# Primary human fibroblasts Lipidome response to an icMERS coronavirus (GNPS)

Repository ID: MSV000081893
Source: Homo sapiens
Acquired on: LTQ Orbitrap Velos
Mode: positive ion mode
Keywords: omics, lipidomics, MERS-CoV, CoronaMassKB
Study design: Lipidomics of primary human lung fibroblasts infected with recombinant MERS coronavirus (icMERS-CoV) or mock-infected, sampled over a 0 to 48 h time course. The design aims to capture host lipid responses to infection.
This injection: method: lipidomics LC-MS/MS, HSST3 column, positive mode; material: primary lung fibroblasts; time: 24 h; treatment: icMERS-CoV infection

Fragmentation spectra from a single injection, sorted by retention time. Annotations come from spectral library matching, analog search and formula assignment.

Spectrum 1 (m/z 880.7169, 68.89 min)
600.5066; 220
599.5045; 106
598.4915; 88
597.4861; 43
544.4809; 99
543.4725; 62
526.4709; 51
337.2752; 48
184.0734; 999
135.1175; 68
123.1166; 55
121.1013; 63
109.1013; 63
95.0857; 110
[M+H]+ of PC O-44:4, C52H98NO7P (rule-based lipid annotation).
Annotated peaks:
- 599.5045: C39H67O4+
- 597.4861: C32H70O7P+
- 337.2752: C21H37O3+
- 184.0734: C5H15NO4P+
- 135.1175: C10H15+
- 123.1166: C9H15+
- 121.1013: C9H13+
- 109.1013: C8H13+
- 95.0857: C7H11+

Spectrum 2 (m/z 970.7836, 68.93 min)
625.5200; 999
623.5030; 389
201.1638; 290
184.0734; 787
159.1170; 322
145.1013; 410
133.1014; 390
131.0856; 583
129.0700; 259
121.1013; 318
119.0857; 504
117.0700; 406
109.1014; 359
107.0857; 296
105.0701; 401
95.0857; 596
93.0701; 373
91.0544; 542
[M+NH4]+ of TG 60:11, C63H100O6 (rule-based lipid annotation).
Annotated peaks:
- 625.5200: C41H69O4+
- 623.5030: C41H67O4+
- 201.1638: C15H21+
- 159.1170: C12H15+
- 145.1013: C11H13+
- 133.1014: C10H13+
- 131.0856: C10H11+
- 129.0700: C10H9+
- 121.1013: C9H13+
- 119.0857: C9H11+
- 117.0700: C9H9+
- 109.1014: C8H13+
- 107.0857: C8H11+
- 105.0701: C8H9+
- 95.0857: C7H11+
- 93.0701: C7H9+
- 91.0544: C7H7+

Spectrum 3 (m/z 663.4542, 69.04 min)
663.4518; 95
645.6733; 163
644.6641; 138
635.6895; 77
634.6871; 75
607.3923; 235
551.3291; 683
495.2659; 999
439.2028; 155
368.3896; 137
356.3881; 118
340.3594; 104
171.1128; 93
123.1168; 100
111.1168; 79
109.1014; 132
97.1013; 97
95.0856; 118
C42H64O4P+; most likely C42H63O4P as [M+H]+. No structure assigned. (p = 0.91).
Possible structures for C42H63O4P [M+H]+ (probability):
- 43% Tris(2,4-di-tert-butylphenyl)phosphate, CC(C)(C)c1ccc(OP(=O)(Oc2ccc(C(C)(C)C)cc2C(C)(C)C)Oc2ccc(C(C)(C)C)cc2C(C)(C)C)c(C(C)(C)C)c1
- 5% tris(2,6-ditert-butylphenyl) phosphate, CC(C)(C)c1cccc(C(C)(C)C)c1OP(=O)(Oc1c(C(C)(C)C)cccc1C(C)(C)C)Oc1c(C(C)(C)C)cccc1C(C)(C)C
- 4% tris(2,5-ditert-butylphenyl) phosphate, CC(C)(C)c1ccc(C(C)(C)C)c(OP(=O)(Oc2cc(C(C)(C)C)ccc2C(C)(C)C)Oc2cc(C(C)(C)C)ccc2C(C)(C)C)c1
- 4% tris(2,3-ditert-butylphenyl) phosphate, CC(C)(C)c1cccc(OP(=O)(Oc2cccc(C(C)(C)C)c2C(C)(C)C)Oc2cccc(C(C)(C)C)c2C(C)(C)C)c1C(C)(C)C
- 44% not listed
Annotated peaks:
- 663.4518: precursor
- 607.3923: C38H56O4P+
- 551.3291: C34H48O4P+
- 495.2659: C30H40O4P+
- 439.2028: C26H32O4P+
- 123.1168: C9H15+
- 111.1168: C8H15+
- 109.1014: C8H13+
- 97.1013: C7H13+
- 95.0856: C7H11+

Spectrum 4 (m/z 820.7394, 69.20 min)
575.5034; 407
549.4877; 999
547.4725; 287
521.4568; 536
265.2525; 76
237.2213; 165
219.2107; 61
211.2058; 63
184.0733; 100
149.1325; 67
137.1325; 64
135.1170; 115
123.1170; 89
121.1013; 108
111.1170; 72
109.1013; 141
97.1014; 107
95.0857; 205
Level 3: TG 48:2 | C51H94O6 | [M+NH4]+.
Annotated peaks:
- 575.5034: C37H67O4+
- 549.4877: C35H65O4+
- 547.4725: C35H63O4+
- 521.4568: C33H61O4+
- 265.2525: C18H33O+
- 237.2213: C16H29O+
- 219.2107: C16H27+
- 211.2058: C14H27O+
- 149.1325: C11H17+
- 137.1325: C10H17+
- 135.1170: C10H15+
- 123.1170: C9H15+
- 121.1013: C9H13+
- 111.1170: C8H15+
- 109.1013: C8H13+
- 97.1014: C7H13+
- 95.0857: C7H11+

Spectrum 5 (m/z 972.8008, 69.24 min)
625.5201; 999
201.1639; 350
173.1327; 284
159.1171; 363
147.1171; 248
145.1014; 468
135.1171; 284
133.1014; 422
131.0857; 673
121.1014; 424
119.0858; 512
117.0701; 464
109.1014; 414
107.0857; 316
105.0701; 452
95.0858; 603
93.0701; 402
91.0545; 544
[M+NH4]+ of TG 60:10, C63H102O6 (rule-based lipid annotation).
Annotated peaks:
- 625.5201: C41H69O4+
- 201.1639: C15H21+
- 173.1327: C13H17+
- 159.1171: C12H15+
- 147.1171: C11H15+
- 145.1014: C11H13+
- 135.1171: C10H15+
- 133.1014: C10H13+
- 131.0857: C10H11+
- 121.1014: C9H13+
- 119.0858: C9H11+
- 117.0701: C9H9+
- 109.1014: C8H13+
- 107.0857: C8H11+
- 105.0701: C8H9+
- 95.0858: C7H11+
- 93.0701: C7H9+
- 91.0545: C7H7+

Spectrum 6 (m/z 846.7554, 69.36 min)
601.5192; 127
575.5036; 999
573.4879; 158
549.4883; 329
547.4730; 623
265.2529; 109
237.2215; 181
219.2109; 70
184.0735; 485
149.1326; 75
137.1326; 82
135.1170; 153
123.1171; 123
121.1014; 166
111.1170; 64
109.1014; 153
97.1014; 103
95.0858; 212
Lipid: TG 50:3 (C53H96O6, [M+NH4]+).
Annotated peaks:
- 601.5192: C39H69O4+
- 575.5036: C37H67O4+
- 573.4879: C37H65O4+
- 549.4883: C35H65O4+
- 547.4730: C35H63O4+
- 265.2529: C18H33O+
- 237.2215: C16H29O+
- 219.2109: C16H27+
- 149.1326: C11H17+
- 137.1326: C10H17+
- 135.1170: C10H15+
- 123.1171: C9H15+
- 121.1014: C9H13+
- 111.1170: C8H15+
- 109.1014: C8H13+
- 97.1014: C7H13+
- 95.0858: C7H11+

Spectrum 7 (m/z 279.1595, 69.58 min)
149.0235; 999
[M+H]+ of Dibutyl phthalate (C16H22O4); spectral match. c1cccc(C(=O)OCCCC)c1C(=O)OCCCC Stereochemistry is not determined.
Annotated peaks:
- 149.0235: C8H5O3+

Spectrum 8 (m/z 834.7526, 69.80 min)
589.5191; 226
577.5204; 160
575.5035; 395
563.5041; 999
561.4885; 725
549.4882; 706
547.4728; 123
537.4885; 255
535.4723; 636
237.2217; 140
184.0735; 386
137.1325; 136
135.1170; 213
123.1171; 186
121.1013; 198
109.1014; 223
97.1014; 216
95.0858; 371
Lipid: TG 49:2 (C52H96O6, [M+NH4]+).
Annotated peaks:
- 589.5191: C38H69O4+
- 577.5204: C37H69O4+
- 575.5035: C37H67O4+
- 563.5041: C36H67O4+
- 561.4885: C36H65O4+
- 549.4882: C35H65O4+
- 547.4728: C35H63O4+
- 537.4885: C34H65O4+
- 535.4723: C34H63O4+
- 237.2217: C16H29O+
- 137.1325: C10H17+
- 135.1170: C10H15+
- 123.1171: C9H15+
- 121.1013: C9H13+
- 109.1014: C8H13+
- 97.1014: C7H13+
- 95.0858: C7H11+

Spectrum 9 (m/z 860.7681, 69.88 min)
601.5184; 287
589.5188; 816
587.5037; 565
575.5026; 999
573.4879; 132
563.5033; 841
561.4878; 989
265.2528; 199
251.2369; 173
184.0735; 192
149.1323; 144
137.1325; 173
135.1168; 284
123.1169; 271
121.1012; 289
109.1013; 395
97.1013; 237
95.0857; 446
Level 3: TG 51:3 | C54H98O6 | [M+NH4]+.
Annotated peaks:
- 601.5184: C39H69O4+
- 589.5188: C38H69O4+
- 587.5037: C38H67O4+
- 575.5026: C37H67O4+
- 573.4879: C37H65O4+
- 563.5033: C36H67O4+
- 561.4878: C36H65O4+
- 265.2528: C18H33O+
- 251.2369: C17H31O+
- 149.1323: C11H17+
- 137.1325: C10H17+
- 135.1168: C10H15+
- 123.1169: C9H15+
- 121.1012: C9H13+
- 109.1013: C8H13+
- 97.1013: C7H13+
- 95.0857: C7H11+

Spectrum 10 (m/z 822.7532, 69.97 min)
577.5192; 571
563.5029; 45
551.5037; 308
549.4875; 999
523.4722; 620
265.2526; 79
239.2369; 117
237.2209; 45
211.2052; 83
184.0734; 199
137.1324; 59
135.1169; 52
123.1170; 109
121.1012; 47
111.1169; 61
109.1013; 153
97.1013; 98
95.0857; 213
triacylglycerol; TG 48:1; C51H96O6; [M+NH4]+. Sum composition; the individual chains are not resolved.
Annotated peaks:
- 577.5192: C37H69O4+
- 563.5029: C36H67O4+
- 551.5037: C35H67O4+
- 549.4875: C35H65O4+
- 523.4722: C33H63O4+
- 265.2526: C18H33O+
- 239.2369: C16H31O+
- 237.2209: C16H29O+
- 211.2052: C14H27O+
- 137.1324: C10H17+
- 135.1169: C10H15+
- 123.1170: C9H15+
- 121.1012: C9H13+
- 111.1169: C8H15+
- 109.1013: C8H13+
- 97.1013: C7H13+
- 95.0857: C7H11+

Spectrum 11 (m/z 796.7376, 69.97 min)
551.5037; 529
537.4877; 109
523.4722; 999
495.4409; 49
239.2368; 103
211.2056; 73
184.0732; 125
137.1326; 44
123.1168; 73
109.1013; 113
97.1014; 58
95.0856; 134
Level 3: TG 46:0 | C49H94O6 | [M+NH4]+.
Annotated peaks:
- 551.5037: C35H67O4+
- 537.4877: C34H65O4+
- 523.4722: C33H63O4+
- 495.4409: C31H59O4+
- 239.2368: C16H31O+
- 211.2056: C14H27O+
- 137.1326: C10H17+
- 123.1168: C9H15+
- 109.1013: C8H13+
- 97.1014: C7H13+
- 95.0856: C7H11+

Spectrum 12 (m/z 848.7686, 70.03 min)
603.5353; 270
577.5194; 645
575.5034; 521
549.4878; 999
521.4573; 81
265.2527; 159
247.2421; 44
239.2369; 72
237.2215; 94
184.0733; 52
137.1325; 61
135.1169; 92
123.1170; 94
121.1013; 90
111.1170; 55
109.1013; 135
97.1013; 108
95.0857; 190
Lipid: TG 50:2 (C53H98O6, [M+NH4]+).
Annotated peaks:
- 603.5353: C39H71O4+
- 577.5194: C37H69O4+
- 575.5034: C37H67O4+
- 549.4878: C35H65O4+
- 521.4573: C33H61O4+
- 265.2527: C18H33O+
- 247.2421: C18H31+
- 239.2369: C16H31O+
- 237.2215: C16H29O+
- 137.1325: C10H17+
- 135.1169: C10H15+
- 123.1170: C9H15+
- 121.1013: C9H13+
- 111.1170: C8H15+
- 109.1013: C8H13+
- 97.1013: C7H13+
- 95.0857: C7H11+

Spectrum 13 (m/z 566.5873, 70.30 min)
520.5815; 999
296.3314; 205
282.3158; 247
C37H76NO2+; most likely C37H75NO2 as [M+H]+. No structure assigned. Class: Carboxylic acids and derivatives. (p = 0.96).
Possible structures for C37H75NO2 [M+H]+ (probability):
- 9% CCCCCCCCCCCCCCCCCCNC(CCCCCCCCCCCCCCCCC)C(=O)O (in silico)
- 6% CCCCCCCCCCCCCCCCCCC(NCCCCCCCCCCCCCCCCC)C(=O)O (in silico)
- 3% CCCCCCCCCCCCCCCCCCCC(NCCCCCCCCCCCCCCCC)C(=O)O (in silico)
- 82% not listed
Annotated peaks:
- 520.5815: C36H74N+
- 296.3314: C20H42N+
- 282.3158: C19H40N+

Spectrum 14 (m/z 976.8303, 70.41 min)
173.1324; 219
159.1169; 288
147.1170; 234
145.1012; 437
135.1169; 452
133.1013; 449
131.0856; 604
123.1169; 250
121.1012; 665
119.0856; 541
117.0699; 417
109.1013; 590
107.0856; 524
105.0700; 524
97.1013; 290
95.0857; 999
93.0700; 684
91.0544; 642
Tentative composition C63H110NO6+.
Annotated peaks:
- 173.1324: C13H17+
- 159.1169: C12H15+
- 147.1170: C11H15+
- 145.1012: C11H13+
- 135.1169: C10H15+
- 133.1013: C10H13+
- 131.0856: C10H11+
- 123.1169: C9H15+
- 121.1012: C9H13+
- 119.0856: C9H11+
- 117.0699: C9H9+
- 109.1013: C8H13+
- 107.0856: C8H11+
- 105.0700: C8H9+
- 97.1013: C7H13+
- 95.0857: C7H11+
- 93.0700: C7H9+
- 91.0544: C7H7+

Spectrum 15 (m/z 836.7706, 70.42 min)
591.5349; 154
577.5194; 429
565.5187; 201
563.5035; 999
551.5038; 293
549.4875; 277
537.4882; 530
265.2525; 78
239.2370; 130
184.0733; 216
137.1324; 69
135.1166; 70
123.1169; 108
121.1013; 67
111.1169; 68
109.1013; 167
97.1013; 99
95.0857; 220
Lipid: TG 49:1 (C52H98O6, [M+NH4]+).
Annotated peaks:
- 591.5349: C38H71O4+
- 577.5194: C37H69O4+
- 565.5187: C36H69O4+
- 563.5035: C36H67O4+
- 551.5038: C35H67O4+
- 549.4875: C35H65O4+
- 537.4882: C34H65O4+
- 265.2525: C18H33O+
- 239.2370: C16H31O+
- 137.1324: C10H17+
- 135.1166: C10H15+
- 123.1169: C9H15+
- 121.1013: C9H13+
- 111.1169: C8H15+
- 109.1013: C8H13+
- 97.1013: C7H13+
- 95.0857: C7H11+

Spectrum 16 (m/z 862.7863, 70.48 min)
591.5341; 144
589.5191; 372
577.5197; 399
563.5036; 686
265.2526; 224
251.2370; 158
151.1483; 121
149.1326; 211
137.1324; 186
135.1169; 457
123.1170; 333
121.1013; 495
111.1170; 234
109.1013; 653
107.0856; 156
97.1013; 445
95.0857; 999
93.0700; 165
triacylglycerol; TG 51:2; C54H100O6; [M+NH4]+. Sum composition; the individual chains are not resolved.
Annotated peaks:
- 591.5341: C38H71O4+
- 589.5191: C38H69O4+
- 577.5197: C37H69O4+
- 563.5036: C36H67O4+
- 265.2526: C18H33O+
- 251.2370: C17H31O+
- 151.1483: C11H19+
- 149.1326: C11H17+
- 137.1324: C10H17+
- 135.1169: C10H15+
- 123.1170: C9H15+
- 121.1013: C9H13+
- 111.1170: C8H15+
- 109.1013: C8H13+
- 107.0856: C8H11+
- 97.1013: C7H13+
- 95.0857: C7H11+
- 93.0700: C7H9+

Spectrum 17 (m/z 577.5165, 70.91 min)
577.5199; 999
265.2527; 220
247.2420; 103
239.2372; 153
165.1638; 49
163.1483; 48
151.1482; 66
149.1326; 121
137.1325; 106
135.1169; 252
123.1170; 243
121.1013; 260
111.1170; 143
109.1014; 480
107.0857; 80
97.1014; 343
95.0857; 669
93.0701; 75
Composition C37H69O4+; not identified further. (p = 1.00).
Annotated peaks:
- 577.5199: precursor
- 265.2527: C18H33O+
- 247.2420: C18H31+
- 239.2372: C16H31O+
- 165.1638: C12H21+
- 163.1483: C12H19+
- 151.1482: C11H19+
- 149.1326: C11H17+
- 137.1325: C10H17+
- 135.1169: C10H15+
- 123.1170: C9H15+
- 121.1013: C9H13+
- 111.1170: C8H15+
- 109.1014: C8H13+
- 107.0857: C8H11+
- 97.1014: C7H13+
- 95.0857: C7H11+
- 93.0701: C7H9+

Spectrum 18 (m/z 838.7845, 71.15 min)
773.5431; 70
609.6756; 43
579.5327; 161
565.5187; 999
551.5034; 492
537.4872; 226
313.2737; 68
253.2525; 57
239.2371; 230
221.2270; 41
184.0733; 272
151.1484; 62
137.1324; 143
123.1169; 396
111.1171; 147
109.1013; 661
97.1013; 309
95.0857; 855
Level 3: TG 49:0 | C52H100O6 | [M+NH4]+.
Annotated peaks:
- 579.5327: C37H71O4+
- 565.5187: C36H69O4+
- 551.5034: C35H67O4+
- 537.4872: C34H65O4+
- 313.2737: C19H37O3+
- 253.2525: C17H33O+
- 239.2371: C16H31O+
- 221.2270: C16H29+
- 151.1484: C11H19+
- 137.1324: C10H17+
- 123.1169: C9H15+
- 111.1171: C8H15+
- 109.1013: C8H13+
- 97.1013: C7H13+
- 95.0857: C7H11+

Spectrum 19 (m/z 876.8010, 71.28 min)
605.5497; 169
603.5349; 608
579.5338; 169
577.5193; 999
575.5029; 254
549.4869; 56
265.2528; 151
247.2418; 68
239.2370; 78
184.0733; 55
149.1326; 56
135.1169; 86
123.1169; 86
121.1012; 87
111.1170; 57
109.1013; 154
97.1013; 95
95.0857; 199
Level 3: TG 52:2 | C55H102O6 | [M+NH4]+. Sum composition; the individual chains are not resolved.
Annotated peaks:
- 605.5497: C39H73O4+
- 603.5349: C39H71O4+
- 579.5338: C37H71O4+
- 577.5193: C37H69O4+
- 575.5029: C37H67O4+
- 549.4869: C35H65O4+
- 265.2528: C18H33O+
- 247.2418: C18H31+
- 239.2370: C16H31O+
- 149.1326: C11H17+
- 135.1169: C10H15+
- 123.1169: C9H15+
- 121.1012: C9H13+
- 111.1170: C8H15+
- 109.1013: C8H13+
- 97.1013: C7H13+
- 95.0857: C7H11+

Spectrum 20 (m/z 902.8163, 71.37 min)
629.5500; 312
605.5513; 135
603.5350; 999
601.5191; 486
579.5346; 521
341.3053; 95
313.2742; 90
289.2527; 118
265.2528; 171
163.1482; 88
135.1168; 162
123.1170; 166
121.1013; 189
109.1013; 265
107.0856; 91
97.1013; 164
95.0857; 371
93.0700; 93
[M+NH4]+ of TG 54:3, C57H104O6 (rule-based lipid annotation).
Annotated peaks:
- 629.5500: C41H73O4+
- 605.5513: C39H73O4+
- 603.5350: C39H71O4+
- 601.5191: C39H69O4+
- 579.5346: C37H71O4+
- 341.3053: C21H41O3+
- 313.2742: C19H37O3+
- 289.2527: C20H33O+
- 265.2528: C18H33O+
- 163.1482: C12H19+
- 135.1168: C10H15+
- 123.1170: C9H15+
- 121.1013: C9H13+
- 109.1013: C8H13+
- 107.0856: C8H11+
- 97.1013: C7H13+
- 95.0857: C7H11+
- 93.0700: C7H9+

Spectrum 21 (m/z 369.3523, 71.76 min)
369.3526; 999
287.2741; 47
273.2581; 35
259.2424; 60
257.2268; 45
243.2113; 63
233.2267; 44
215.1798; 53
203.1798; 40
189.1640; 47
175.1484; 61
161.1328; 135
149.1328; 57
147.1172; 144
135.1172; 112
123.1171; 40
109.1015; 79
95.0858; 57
Composition C27H45+; not identified further. Class: Steroids and steroid derivatives. (p = 1.00).
Annotated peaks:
- 369.3526: precursor
- 287.2741: C21H35+
- 273.2581: C20H33+
- 259.2424: C19H31+
- 257.2268: C19H29+
- 243.2113: C18H27+
- 233.2267: C17H29+
- 215.1798: C16H23+
- 203.1798: C15H23+
- 189.1640: C14H21+
- 175.1484: C13H19+
- 161.1328: C12H17+
- 149.1328: C11H17+
- 147.1172: C11H15+
- 135.1172: C10H15+
- 123.1171: C9H15+
- 109.1015: C8H13+
- 95.0858: C7H11+

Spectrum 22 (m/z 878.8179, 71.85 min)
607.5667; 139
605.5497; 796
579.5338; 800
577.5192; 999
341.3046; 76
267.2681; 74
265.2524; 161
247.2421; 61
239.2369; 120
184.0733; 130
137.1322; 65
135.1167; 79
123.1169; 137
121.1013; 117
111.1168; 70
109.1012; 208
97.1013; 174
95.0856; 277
[M+NH4]+ of TG 52:1, C55H104O6 (rule-based lipid annotation).
Annotated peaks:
- 607.5667: C39H75O4+
- 605.5497: C39H73O4+
- 579.5338: C37H71O4+
- 577.5192: C37H69O4+
- 341.3046: C21H41O3+
- 267.2681: C18H35O+
- 265.2524: C18H33O+
- 247.2421: C18H31+
- 239.2369: C16H31O+
- 137.1322: C10H17+
- 135.1167: C10H15+
- 123.1169: C9H15+
- 121.1013: C9H13+
- 111.1168: C8H15+
- 109.1012: C8H13+
- 97.1013: C7H13+
- 95.0856: C7H11+

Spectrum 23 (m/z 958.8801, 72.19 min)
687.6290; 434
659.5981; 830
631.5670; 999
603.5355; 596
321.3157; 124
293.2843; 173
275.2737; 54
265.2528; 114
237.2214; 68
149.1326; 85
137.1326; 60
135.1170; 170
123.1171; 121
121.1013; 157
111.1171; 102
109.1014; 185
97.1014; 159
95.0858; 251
Level 3: TG 58:3 | C61H112O6 | [M+NH4]+.
Annotated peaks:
- 687.6290: C45H83O4+
- 659.5981: C43H79O4+
- 631.5670: C41H75O4+
- 603.5355: C39H71O4+
- 321.3157: C22H41O+
- 293.2843: C20H37O+
- 275.2737: C20H35+
- 265.2528: C18H33O+
- 237.2214: C16H29O+
- 149.1326: C11H17+
- 137.1326: C10H17+
- 135.1170: C10H15+
- 123.1171: C9H15+
- 121.1013: C9H13+
- 111.1171: C8H15+
- 109.1014: C8H13+
- 97.1014: C7H13+
- 95.0858: C7H11+

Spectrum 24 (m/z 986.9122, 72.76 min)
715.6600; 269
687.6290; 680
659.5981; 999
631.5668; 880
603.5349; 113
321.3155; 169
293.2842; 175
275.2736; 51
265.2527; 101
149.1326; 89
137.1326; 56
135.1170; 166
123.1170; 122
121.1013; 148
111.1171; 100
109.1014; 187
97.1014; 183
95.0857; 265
[M+NH4]+ of TG 60:3, C63H116O6 (rule-based lipid annotation). Only the total of carbons and double bonds is known.
Annotated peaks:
- 715.6600: C47H87O4+
- 687.6290: C45H83O4+
- 659.5981: C43H79O4+
- 631.5668: C41H75O4+
- 603.5349: C39H71O4+
- 321.3155: C22H41O+
- 293.2842: C20H37O+
- 275.2736: C20H35+
- 265.2527: C18H33O+
- 149.1326: C11H17+
- 137.1326: C10H17+
- 135.1170: C10H15+
- 123.1170: C9H15+
- 121.1013: C9H13+
- 111.1171: C8H15+
- 109.1014: C8H13+
- 97.1014: C7H13+
- 95.0857: C7H11+

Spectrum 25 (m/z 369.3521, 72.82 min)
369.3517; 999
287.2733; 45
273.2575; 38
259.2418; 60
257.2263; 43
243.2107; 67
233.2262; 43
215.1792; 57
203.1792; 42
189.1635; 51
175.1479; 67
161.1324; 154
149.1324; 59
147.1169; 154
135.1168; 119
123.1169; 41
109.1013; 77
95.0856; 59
Composition C27H45+; not identified further. (p = 1.00).
Annotated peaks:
- 369.3517: precursor
- 287.2733: C21H35+
- 273.2575: C20H33+
- 259.2418: C19H31+
- 257.2263: C19H29+
- 243.2107: C18H27+
- 233.2262: C17H29+
- 215.1792: C16H23+
- 203.1792: C15H23+
- 189.1635: C14H21+
- 175.1479: C13H19+
- 161.1324: C12H17+
- 149.1324: C11H17+
- 147.1169: C11H15+
- 135.1168: C10H15+
- 123.1169: C9H15+
- 109.1013: C8H13+
- 95.0856: C7H11+

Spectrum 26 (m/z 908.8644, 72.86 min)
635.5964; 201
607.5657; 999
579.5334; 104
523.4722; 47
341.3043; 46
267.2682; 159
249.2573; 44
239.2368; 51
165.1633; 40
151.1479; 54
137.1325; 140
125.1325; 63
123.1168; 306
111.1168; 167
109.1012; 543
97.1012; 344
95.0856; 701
[M+NH4]+ of TG 54:0, C57H110O6 (rule-based lipid annotation).
Annotated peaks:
- 635.5964: C41H79O4+
- 607.5657: C39H75O4+
- 579.5334: C37H71O4+
- 523.4722: C33H63O4+
- 341.3043: C21H41O3+
- 267.2682: C18H35O+
- 249.2573: C18H33+
- 239.2368: C16H31O+
- 165.1633: C12H21+
- 151.1479: C11H19+
- 137.1325: C10H17+
- 125.1325: C9H17+
- 123.1168: C9H15+
- 111.1168: C8H15+
- 109.1012: C8H13+
- 97.1012: C7H13+
- 95.0856: C7H11+

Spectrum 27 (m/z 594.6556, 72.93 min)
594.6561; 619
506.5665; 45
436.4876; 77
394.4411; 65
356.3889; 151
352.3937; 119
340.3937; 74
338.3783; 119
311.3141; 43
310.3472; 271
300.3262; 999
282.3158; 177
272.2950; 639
Composition C40H84NO+; not identified further. (p = 0.97).
Annotated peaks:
- 594.6561: precursor
- 506.5665: C35H72N+
- 436.4876: C30H62N+
- 394.4411: C27H56N+
- 356.3889: C23H50NO+
- 352.3937: C24H50N+
- 340.3937: C23H50N+
- 338.3783: C23H48N+
- 310.3472: C21H44N+
- 300.3262: C19H42NO+
- 282.3158: C19H40N+
- 272.2950: C17H38NO+

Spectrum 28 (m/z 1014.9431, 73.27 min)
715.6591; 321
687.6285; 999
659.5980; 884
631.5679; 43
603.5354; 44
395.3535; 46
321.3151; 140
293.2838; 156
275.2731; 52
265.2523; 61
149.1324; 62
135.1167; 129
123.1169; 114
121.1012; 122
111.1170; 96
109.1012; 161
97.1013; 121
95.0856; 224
Lipid: TG 62:3 (C65H120O6, [M+NH4]+).
Annotated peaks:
- 715.6591: C47H87O4+
- 687.6285: C45H83O4+
- 659.5980: C43H79O4+
- 631.5679: C41H75O4+
- 603.5354: C39H71O4+
- 395.3535: C25H47O3+
- 321.3151: C22H41O+
- 293.2838: C20H37O+
- 275.2731: C20H35+
- 265.2523: C18H33O+
- 149.1324: C11H17+
- 135.1167: C10H15+
- 123.1169: C9H15+
- 121.1012: C9H13+
- 111.1170: C8H15+
- 109.1012: C8H13+
- 97.1013: C7H13+
- 95.0856: C7H11+

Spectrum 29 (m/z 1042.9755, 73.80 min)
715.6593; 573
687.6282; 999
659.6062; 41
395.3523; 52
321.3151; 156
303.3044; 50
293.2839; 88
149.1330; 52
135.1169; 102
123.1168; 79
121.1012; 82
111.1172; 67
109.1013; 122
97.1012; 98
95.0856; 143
C67H128NO6+; most likely C67H124O6 as [M+NH4]+. No structure assigned. Class: Glycerolipids. (p = 0.99).
Annotated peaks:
- 715.6593: C47H87O4+
- 687.6282: C45H83O4+
- 395.3523: C25H47O3+
- 321.3151: C22H41O+
- 303.3044: C22H39+
- 293.2839: C20H37O+
- 149.1330: C11H17+
- 135.1169: C10H15+
- 123.1168: C9H15+
- 121.1012: C9H13+
- 111.1172: C8H15+
- 109.1013: C8H13+
- 97.1012: C7H13+
- 95.0856: C7H11+
